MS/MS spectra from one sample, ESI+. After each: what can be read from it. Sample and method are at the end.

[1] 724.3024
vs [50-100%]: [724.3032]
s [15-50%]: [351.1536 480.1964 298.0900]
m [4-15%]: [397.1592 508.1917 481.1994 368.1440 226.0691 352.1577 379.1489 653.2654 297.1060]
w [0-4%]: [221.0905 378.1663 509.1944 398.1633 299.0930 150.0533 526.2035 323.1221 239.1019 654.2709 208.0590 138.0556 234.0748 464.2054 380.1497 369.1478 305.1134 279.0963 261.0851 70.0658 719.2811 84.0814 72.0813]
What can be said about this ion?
No annotation. Elutes at 477 s.

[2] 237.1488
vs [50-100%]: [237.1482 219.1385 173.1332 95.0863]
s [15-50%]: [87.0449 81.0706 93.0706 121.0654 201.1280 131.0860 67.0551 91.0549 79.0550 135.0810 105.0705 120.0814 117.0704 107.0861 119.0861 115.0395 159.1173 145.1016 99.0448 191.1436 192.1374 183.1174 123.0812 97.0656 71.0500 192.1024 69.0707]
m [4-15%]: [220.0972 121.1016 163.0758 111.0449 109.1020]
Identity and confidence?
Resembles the [M+H]+ spectrum of 8-[3-oxo-2-[(E)-pent-2-enyl]cyclopenten-1-yl]octanoic acid (CCC=CCC1=C(CCCCCCCC(=O)O)CCC1=O, m/z 293.2111); the precursor differs by -C4H8. Formula C14H20O3, [M+H]+. The scaffold is a hypothesis. Elutes at 475 s.
Peaks: 237.1482: C14H21O3+ (precursor) | 219.1385: C14H19O2+ | 201.1280: C14H17O+ | 191.1436: C13H19O+ | 183.1174: C14H15+ | 173.1332: C13H17+ | 163.0758: C10H11O2+ | 159.1173: C12H15+ | 145.1016: C11H13+ | 135.0810: C9H11O+ | 131.0860: C10H11+ | 123.0812: C8H11O+ | 121.1016: C9H13+ | 121.0654: C8H9O+ | 119.0861: C9H11+ | 117.0704: C9H9+ | 109.1020: C8H13+ | 107.0861: C8H11+ | 105.0705: C8H9+ | 97.0656: C6H9O+ | 95.0863: C7H11+ | 93.0706: C7H9+ | 91.0549: C7H7+ | 81.0706: C6H9+ | 79.0550: C6H7+

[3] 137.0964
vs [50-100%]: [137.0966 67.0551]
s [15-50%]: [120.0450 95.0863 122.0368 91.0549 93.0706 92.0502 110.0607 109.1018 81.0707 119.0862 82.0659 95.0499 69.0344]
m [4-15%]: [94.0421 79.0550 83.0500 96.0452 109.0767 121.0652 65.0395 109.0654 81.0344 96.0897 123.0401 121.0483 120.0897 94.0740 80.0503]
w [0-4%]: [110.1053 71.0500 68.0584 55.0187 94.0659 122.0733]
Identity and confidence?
The ion is C9H13O+. (p = 1.00). Elutes at 476 s.
Peaks: 137.0966: C9H13O+ (precursor) | 121.0652: C8H9O+ | 119.0862: C9H11+ | 109.1018: C8H13+ | 109.0654: C7H9O+ | 95.0863: C7H11+ | 95.0499: C6H7O+ | 94.0421: C6H6O+• | 93.0706: C7H9+ | 91.0549: C7H7+ | 83.0500: C5H7O+ | 81.0707: C6H9+ | 81.0344: C5H5O+ | 79.0550: C6H7+ | 71.0500: C4H7O+ | 69.0344: C4H5O+ | 67.0551: C5H7+ | 65.0395: C5H5+ | 55.0187: C3H3O+

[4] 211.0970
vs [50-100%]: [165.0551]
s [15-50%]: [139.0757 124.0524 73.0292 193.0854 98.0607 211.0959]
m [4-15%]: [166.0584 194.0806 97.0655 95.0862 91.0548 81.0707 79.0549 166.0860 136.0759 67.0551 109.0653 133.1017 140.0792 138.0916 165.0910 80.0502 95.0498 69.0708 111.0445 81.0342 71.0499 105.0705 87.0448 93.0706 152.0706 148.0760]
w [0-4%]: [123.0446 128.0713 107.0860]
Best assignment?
Likely formula C11H14O4 ([M+H]+, ion C11H15O4+). (p = 0.99). Elutes at 477 s.
Peaks: 211.0959: C11H15O4+ (precursor) | 165.0910: C10H13O2+ | 165.0551: C9H9O3+ | 139.0757: C8H11O2+ | 133.1017: C10H13+ | 124.0524: C7H8O2+• | 111.0445: C6H7O2+ | 109.0653: C7H9O+ | 105.0705: C8H9+ | 97.0655: C6H9O+ | 95.0862: C7H11+ | 95.0498: C6H7O+ | 93.0706: C7H9+ | 91.0548: C7H7+ | 87.0448: C4H7O2+ | 81.0707: C6H9+ | 81.0342: C5H5O+ | 79.0549: C6H7+ | 73.0292: C3H5O2+ | 71.0499: C4H7O+ | 69.0708: C5H9+ | 67.0551: C5H7+

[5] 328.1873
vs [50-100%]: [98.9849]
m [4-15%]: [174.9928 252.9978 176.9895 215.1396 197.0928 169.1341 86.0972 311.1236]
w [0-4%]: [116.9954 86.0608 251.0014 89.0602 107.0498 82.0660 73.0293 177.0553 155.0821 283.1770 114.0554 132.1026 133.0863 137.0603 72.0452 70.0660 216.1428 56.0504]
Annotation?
No annotation. Elutes at 476 s.

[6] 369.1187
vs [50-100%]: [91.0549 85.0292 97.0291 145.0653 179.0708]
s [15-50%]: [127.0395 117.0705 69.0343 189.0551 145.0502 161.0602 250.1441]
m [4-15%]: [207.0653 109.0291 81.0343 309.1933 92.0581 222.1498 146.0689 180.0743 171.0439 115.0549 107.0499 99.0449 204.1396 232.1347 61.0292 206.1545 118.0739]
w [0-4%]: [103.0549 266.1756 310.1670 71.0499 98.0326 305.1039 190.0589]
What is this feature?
The ion is C17H21O9+. (p = 0.99). Elutes at 475 s.
Peaks: 207.0653: C11H11O4+ | 189.0551: C11H9O3+ | 179.0708: C10H11O3+ | 161.0602: C10H9O2+ | 145.0653: C10H9O+ | 145.0502: C6H9O4+ | 127.0395: C6H7O3+ | 117.0705: C9H9+ | 115.0549: C9H7+ | 109.0291: C6H5O2+ | 107.0499: C7H7O+ | 99.0449: C5H7O2+ | 97.0291: C5H5O2+ | 91.0549: C7H7+ | 85.0292: C4H5O2+ | 81.0343: C5H5O+ | 69.0343: C4H5O+ | 61.0292: C2H5O2+

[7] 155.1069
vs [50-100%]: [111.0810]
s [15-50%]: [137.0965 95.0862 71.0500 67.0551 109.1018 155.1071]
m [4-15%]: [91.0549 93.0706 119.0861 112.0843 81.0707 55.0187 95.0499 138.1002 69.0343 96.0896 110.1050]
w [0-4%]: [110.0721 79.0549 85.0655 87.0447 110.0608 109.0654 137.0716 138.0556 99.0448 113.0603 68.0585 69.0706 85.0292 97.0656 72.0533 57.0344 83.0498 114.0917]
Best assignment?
The ion is C9H15O2+. (p = 1.00). Elutes at 476 s.
Peaks: 155.1071: C9H15O2+ (precursor) | 137.0965: C9H13O+ | 119.0861: C9H11+ | 111.0810: C7H11O+ | 109.1018: C8H13+ | 95.0862: C7H11+ | 95.0499: C6H7O+ | 93.0706: C7H9+ | 91.0549: C7H7+ | 81.0707: C6H9+ | 71.0500: C4H7O+ | 69.0343: C4H5O+ | 67.0551: C5H7+ | 55.0187: C3H3O+

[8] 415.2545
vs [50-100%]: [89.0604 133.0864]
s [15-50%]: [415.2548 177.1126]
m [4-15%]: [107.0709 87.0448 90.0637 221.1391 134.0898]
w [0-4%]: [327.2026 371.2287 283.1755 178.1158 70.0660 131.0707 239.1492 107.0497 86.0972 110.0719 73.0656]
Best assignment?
Nonaethylene glycol, C18H38O10, [M+H]+, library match (level 2). SMILES OCCOCCOCCOCCOCCOCCOCCOCCOCCO. Elutes at 476 s.
Peaks: 415.2548: C18H39O10+ (precursor) | 371.2287: C16H35O9+ | 327.2026: C14H31O8+ (piece *OCCOCCOCCOCCOCCOCCOCCO) | 239.1492: C10H23O6+ (piece *OCCOCCOCCOCCOCCO) | 221.1391: C10H21O5+ (piece *CCOCCOCCOCCOCCO) | 177.1126: C8H17O4+ (piece *CCOCCOCCOCCO) | 133.0864: C6H13O3+ (piece *CCOCCOCCO) | 131.0707: C6H11O3+ | 107.0709: C4H11O3+ (piece *OCCOCCO) | 89.0604: C4H9O2+ (piece *CCOCCO) | 87.0448: C4H7O2+

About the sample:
Organism or sample type: Cyrtopodium glutiniferum
Acquired on: Q Exactive Plus
Preparation in this study: Orchid extracts analysed on a Q Exactive Plus mass spectrometer.
Study: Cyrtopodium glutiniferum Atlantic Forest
